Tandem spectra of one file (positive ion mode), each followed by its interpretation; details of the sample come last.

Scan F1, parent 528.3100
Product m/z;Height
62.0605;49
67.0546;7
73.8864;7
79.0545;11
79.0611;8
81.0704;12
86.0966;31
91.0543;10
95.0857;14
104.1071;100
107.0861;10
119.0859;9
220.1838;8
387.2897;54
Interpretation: [M+H]+ of LPE 22:5, C27H46NO7P (rule-based lipid annotation). Observed at 6.1 min.
Fragment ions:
- m/z 387.2897 C25H39O3+ loss of C2H8NO4P
- m/z 119.0859 C9H11+
- m/z 107.0861 C8H11+
- m/z 95.0857 C7H11+
- m/z 91.0543 C7H7+
- m/z 81.0704 C6H9+
- m/z 79.0545 C6H7+
- m/z 67.0546 C5H7+
- m/z 62.0605 C2H8NO+

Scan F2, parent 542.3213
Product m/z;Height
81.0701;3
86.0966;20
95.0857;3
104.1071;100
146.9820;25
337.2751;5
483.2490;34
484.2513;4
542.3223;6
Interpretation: Likely formula C26H50NO7P ([M+Na]+, ion C26H50NNaO7P+). Likely class: Glycerophospholipids. Estimated probability 0.99. Observed at 6.1 min.
Fragment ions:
- m/z 542.3223 precursor
- m/z 483.2490 C23H41NaO7P+ loss of C3H9N
- m/z 337.2751 C21H37O3+
- m/z 146.9820 C2H5NaO4P+
- m/z 104.1071 C5H14NO+
- m/z 86.0966 C5H12N+

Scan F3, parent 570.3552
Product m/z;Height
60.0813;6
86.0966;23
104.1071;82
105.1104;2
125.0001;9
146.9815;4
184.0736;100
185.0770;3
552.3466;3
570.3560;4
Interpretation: Likely formula C30H52NO7P ([M+H]+, ion C30H53NO7P+). Likely class: Glycerophospholipids. Estimated probability 0.99. Observed at 6.2 min.
Fragment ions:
- m/z 570.3560 precursor
- m/z 184.0736 C5H15NO4P+
- m/z 125.0001 C2H6O4P+
- m/z 104.1071 C5H14NO+
- m/z 86.0966 C5H12N+
- m/z 60.0813 C3H10N+

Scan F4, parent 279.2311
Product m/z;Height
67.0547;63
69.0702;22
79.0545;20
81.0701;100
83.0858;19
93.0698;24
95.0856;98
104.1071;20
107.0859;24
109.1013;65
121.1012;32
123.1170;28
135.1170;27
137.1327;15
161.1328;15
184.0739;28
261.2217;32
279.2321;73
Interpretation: FA 18:3, C18H30O2, [M+H]+ (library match). Double-bond position and branching are not determined. (fatty acid). Observed at 6.2 min.
Fragment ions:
- m/z 279.2321 precursor
- m/z 261.2217 C18H29O+ loss of H2O
- m/z 161.1328 C12H17+ loss of C6H14O2
- m/z 137.1327 C10H17+ loss of C8H14O2
- m/z 135.1170 C10H15+ loss of C8H16O2
- m/z 123.1170 C9H15+ loss of C9H16O2
- m/z 121.1012 C9H13+ loss of C9H18O2
- m/z 109.1013 C8H13+ loss of C10H18O2
- m/z 107.0859 C8H11+ loss of C10H20O2
- m/z 95.0856 C7H11+ loss of C11H20O2
- m/z 93.0698 C7H9+ loss of C11H22O2
- m/z 83.0858 C6H11+ loss of C12H20O2
- m/z 81.0701 C6H9+ loss of C12H22O2
- m/z 79.0545 C6H7+
- m/z 69.0702 C5H9+
- m/z 67.0547 C5H7+

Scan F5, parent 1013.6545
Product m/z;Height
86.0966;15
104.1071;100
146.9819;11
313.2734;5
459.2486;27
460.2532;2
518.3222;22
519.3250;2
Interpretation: The ion is C48H100N2NaO14P2+. Likely class: Glycerophospholipids. Estimated probability 0.99. Observed at 6.2 min.
Fragment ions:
- m/z 518.3222 C24H50NNaO7P+
- m/z 146.9819 C2H5NaO4P+
- m/z 104.1071 C5H14NO+
- m/z 86.0966 C5H12N+

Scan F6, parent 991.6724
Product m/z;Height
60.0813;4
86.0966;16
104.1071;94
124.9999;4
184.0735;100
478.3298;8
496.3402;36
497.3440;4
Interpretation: The ion is C48H101N2O14P2+. Likely class: Glycerophospholipids. Estimated probability 0.98. Observed at 6.2 min.
Fragment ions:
- m/z 496.3402 C24H51NO7P+
- m/z 478.3298 C24H49NO6P+
- m/z 184.0735 C5H15NO4P+
- m/z 124.9999 C2H6O4P+
- m/z 104.1071 C5H14NO+
- m/z 86.0966 C5H12N+
- m/z 60.0813 C3H10N+

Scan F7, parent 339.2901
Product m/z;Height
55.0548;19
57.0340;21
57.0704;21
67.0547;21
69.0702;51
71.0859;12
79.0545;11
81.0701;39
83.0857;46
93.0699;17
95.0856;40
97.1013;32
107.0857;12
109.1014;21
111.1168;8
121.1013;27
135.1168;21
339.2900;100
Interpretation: Likely formula C21H40O4 ([M+H-H2O]+, ion C21H39O3+). Likely class: Glycerolipids. Estimated probability 0.98. Observed at 6.2 min.
Fragment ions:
- m/z 339.2900 precursor
- m/z 135.1168 C10H15+
- m/z 121.1013 C9H13+
- m/z 111.1168 C8H15+
- m/z 109.1014 C8H13+
- m/z 107.0857 C8H11+
- m/z 97.1013 C7H13+
- m/z 95.0856 C7H11+
- m/z 93.0699 C7H9+
- m/z 83.0857 C6H11+
- m/z 81.0701 C6H9+
- m/z 79.0545 C6H7+
- m/z 71.0859 C5H11+
- m/z 69.0702 C5H9+
- m/z 67.0547 C5H7+
- m/z 57.0704 C4H9+
- m/z 57.0340 C3H5O+
- m/z 55.0548 C4H7+

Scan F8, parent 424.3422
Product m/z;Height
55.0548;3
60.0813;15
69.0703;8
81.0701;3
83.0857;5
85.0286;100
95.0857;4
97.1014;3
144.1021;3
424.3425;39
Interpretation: The ion is C25H46NO4+. Likely class: Fatty Acyls. Estimated probability 1.00. Observed at 6.3 min.
Fragment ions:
- m/z 424.3425 precursor
- m/z 85.0286 C4H5O2+
- m/z 83.0857 C6H11+
- m/z 69.0703 C5H9+
- m/z 60.0813 C3H10N+

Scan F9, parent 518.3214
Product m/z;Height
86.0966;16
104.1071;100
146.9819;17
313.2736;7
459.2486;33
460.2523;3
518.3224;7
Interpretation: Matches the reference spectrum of LPC 16:0: C24H50NO7P, ion [M+Na]+. The spectrum gives chain length, not branching or attachment site. Belongs to lysophosphatidylcholine. Observed at 6.3 min.
Fragment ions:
- m/z 518.3224 precursor
- m/z 459.2486 C21H41NaO7P+ loss of C3H9N
- m/z 313.2736 C19H37O3+
- m/z 146.9819 C2H5NaO4P+
- m/z 104.1071 C5H14NO+
- m/z 86.0966 C5H12N+

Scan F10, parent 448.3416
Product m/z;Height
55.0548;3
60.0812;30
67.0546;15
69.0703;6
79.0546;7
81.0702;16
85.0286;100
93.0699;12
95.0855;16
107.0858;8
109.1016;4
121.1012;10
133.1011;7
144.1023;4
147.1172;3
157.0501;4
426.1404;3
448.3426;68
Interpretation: CAR 20:4, C27H45NO4, [M+H]+ (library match). The chain is known only by its carbons and double bonds. Compound class: acylcarnitine. Observed at 6.3 min.
Fragment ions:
- m/z 448.3426 precursor
- m/z 157.0501 C7H9O4+
- m/z 147.1172 C11H15+
- m/z 144.1023 C7H14NO2+
- m/z 133.1011 C10H13+
- m/z 121.1012 C9H13+
- m/z 109.1016 C8H13+
- m/z 107.0858 C8H11+
- m/z 95.0855 C7H11+
- m/z 93.0699 C7H9+
- m/z 85.0286 C4H5O2+
- m/z 81.0702 C6H9+
- m/z 79.0546 C6H7+
- m/z 69.0703 C5H9+
- m/z 67.0546 C5H7+
- m/z 60.0812 C3H10N+
- m/z 55.0548 C4H7+

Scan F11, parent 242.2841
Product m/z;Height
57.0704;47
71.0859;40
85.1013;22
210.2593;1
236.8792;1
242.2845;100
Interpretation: The ion is C16H36N+. Likely class: Organonitrogen compounds. Estimated probability 1.00. Observed at 6.3 min.
Fragment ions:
- m/z 242.2845 precursor
- m/z 85.1013 C6H13+ loss of C10H23N
- m/z 71.0859 C5H11+ loss of C11H25N
- m/z 57.0704 C4H9+ loss of C12H27N

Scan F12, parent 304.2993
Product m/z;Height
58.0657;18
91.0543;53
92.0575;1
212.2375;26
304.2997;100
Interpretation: Benzododecinium, CCCCCCCCCCCC[N+](C)(C)Cc1ccccc1 or a close isomer (C21H38N, [M]+). Likely class: Benzene and substituted derivatives. Estimated probability 0.97. Observed at 6.3 min.
Fragment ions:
- m/z 304.2997 precursor
- m/z 212.2375 C14H30N+ loss of C7H8
- m/z 91.0543 C7H7+
- m/z 58.0657 C3H8N+
Candidates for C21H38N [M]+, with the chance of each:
- Benzododecinium, CCCCCCCCCCCC[N+](C)(C)Cc1ccccc1, p=97%
- something else, p=3%

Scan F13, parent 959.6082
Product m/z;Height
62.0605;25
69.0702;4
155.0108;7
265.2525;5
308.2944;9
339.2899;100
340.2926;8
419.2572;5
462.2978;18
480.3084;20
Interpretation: The ion is C46H93N2O14P2+. Likely class: Glycerophospholipids. Estimated probability 0.94. Observed at 6.3 min.
Fragment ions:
- m/z 480.3084 C23H47NO7P+
- m/z 462.2978 C23H45NO6P+
- m/z 339.2899 C21H39O3+
- m/z 308.2944 C20H38NO+
- m/z 265.2525 C18H33O+
- m/z 155.0108 C3H8O5P+
- m/z 62.0605 C2H8NO+

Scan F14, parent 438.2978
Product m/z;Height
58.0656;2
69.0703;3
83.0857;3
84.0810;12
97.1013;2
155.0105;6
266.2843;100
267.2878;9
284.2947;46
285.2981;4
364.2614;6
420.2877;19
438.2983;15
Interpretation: [M+H]+ of LPE O-16:1, C21H44NO6P; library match, given at the level the spectrum supports. The chain is known only by its carbons and double bonds. Compound class: ether lysophosphatidylethanolamine. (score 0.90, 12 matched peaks). Observed at 6.3 min.
Fragment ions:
- m/z 438.2983 precursor
- m/z 420.2877 C21H43NO5P+ loss of H2O
- m/z 364.2614 C18H39NO4P+ loss of C3H6O2
- m/z 284.2947 C18H38NO+ loss of C3H7O5P
- m/z 266.2843 C18H36N+ loss of C3H9O6P
- m/z 155.0105 C3H8O5P+
- m/z 97.1013 C7H13+
- m/z 84.0810 C5H10N+
- m/z 83.0857 C6H11+

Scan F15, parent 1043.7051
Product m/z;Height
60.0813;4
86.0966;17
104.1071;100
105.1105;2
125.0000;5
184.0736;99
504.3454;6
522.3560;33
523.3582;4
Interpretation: The ion is C52H105N2O14P2+. Likely class: Glycerophospholipids. Estimated probability 0.99. Observed at 6.4 min.
Fragment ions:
- m/z 504.3454 C26H51NO6P+
- m/z 184.0736 C5H15NO4P+
- m/z 125.0000 C2H6O4P+
- m/z 104.1071 C5H14NO+
- m/z 86.0966 C5H12N+
- m/z 60.0813 C3H10N+

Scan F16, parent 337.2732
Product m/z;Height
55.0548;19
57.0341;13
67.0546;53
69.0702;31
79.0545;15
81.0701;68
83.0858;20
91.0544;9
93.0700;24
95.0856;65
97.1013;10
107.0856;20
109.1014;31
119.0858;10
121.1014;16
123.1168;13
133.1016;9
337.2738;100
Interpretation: The ion is C21H37O3+. Estimated probability 1.00. Observed at 6.4 min.
Fragment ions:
- m/z 337.2738 precursor
- m/z 133.1016 C10H13+
- m/z 123.1168 C9H15+
- m/z 121.1014 C9H13+
- m/z 119.0858 C9H11+
- m/z 109.1014 C8H13+
- m/z 107.0856 C8H11+
- m/z 97.1013 C7H13+
- m/z 95.0856 C7H11+
- m/z 93.0700 C7H9+
- m/z 91.0544 C7H7+
- m/z 83.0858 C6H11+
- m/z 81.0701 C6H9+
- m/z 79.0545 C6H7+
- m/z 69.0702 C5H9+
- m/z 67.0546 C5H7+
- m/z 57.0341 C3H5O+
- m/z 55.0548 C4H7+

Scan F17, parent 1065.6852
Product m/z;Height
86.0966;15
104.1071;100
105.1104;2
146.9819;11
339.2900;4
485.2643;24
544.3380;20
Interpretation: The ion is C52H104N2NaO14P2+. Likely class: Glycerophospholipids. Estimated probability 0.99. Observed at 6.4 min.
Fragment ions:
- m/z 146.9819 C2H5NaO4P+
- m/z 104.1071 C5H14NO+
- m/z 86.0966 C5H12N+

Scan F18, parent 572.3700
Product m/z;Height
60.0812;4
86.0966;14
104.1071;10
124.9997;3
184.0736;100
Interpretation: LPC 22:4, C30H54NO7P, [M+H]+; lysophosphatidylcholine by its class-specific fragments. Double-bond position and branching are not determined. Observed at 6.4 min.
Fragment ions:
- m/z 184.0736 C5H15NO4P+
- m/z 104.1071 C5H14NO+
- m/z 86.0966 C5H12N+

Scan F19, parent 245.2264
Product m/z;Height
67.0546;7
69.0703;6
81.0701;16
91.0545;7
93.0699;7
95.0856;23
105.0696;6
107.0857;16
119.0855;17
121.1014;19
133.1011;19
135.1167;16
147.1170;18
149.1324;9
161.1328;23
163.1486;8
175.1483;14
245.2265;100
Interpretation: The ion is C18H29+. Estimated probability 1.00. Observed at 6.4 min.
Fragment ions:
- m/z 245.2265 precursor
- m/z 175.1483 C13H19+ loss of C5H10
- m/z 163.1486 C12H19+ loss of C6H10
- m/z 161.1328 C12H17+ loss of C6H12
- m/z 149.1324 C11H17+ loss of C7H12
- m/z 147.1170 C11H15+ loss of C7H14
- m/z 135.1167 C10H15+ loss of C8H14
- m/z 133.1011 C10H13+ loss of C8H16
- m/z 121.1014 C9H13+ loss of C9H16
- m/z 119.0855 C9H11+ loss of C9H18
- m/z 107.0857 C8H11+ loss of C10H18
- m/z 105.0696 C8H9+ loss of C10H20
- m/z 95.0856 C7H11+ loss of C11H18
- m/z 93.0699 C7H9+ loss of C11H20
- m/z 91.0545 C7H7+ loss of C11H22
- m/z 81.0701 C6H9+ loss of C12H20
- m/z 69.0703 C5H9+ loss of C13H20
- m/z 67.0546 C5H7+ loss of C13H22

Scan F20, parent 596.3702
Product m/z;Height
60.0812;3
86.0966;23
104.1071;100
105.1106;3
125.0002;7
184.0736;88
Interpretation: LPC 24:6, C32H54NO7P, [M+H]+; lysophosphatidylcholine by its class-specific fragments. The chain is known only by its carbons and double bonds. Observed at 6.4 min.
Fragment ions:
- m/z 184.0736 C5H15NO4P+
- m/z 125.0002 C2H6O4P+
- m/z 104.1071 C5H14NO+
- m/z 86.0966 C5H12N+

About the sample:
Species: Mus musculus
Mass spectrometer: Q Exactive
Preparation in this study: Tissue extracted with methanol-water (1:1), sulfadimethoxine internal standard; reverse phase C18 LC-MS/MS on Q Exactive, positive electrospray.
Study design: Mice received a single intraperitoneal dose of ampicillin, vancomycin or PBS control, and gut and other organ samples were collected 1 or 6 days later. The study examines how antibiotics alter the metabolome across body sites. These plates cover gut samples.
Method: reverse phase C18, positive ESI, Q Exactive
Material: ileum
Extract: methanol-water (1:1)
Dataset: ABX 3D Mouse Plates 1-16
MassIVE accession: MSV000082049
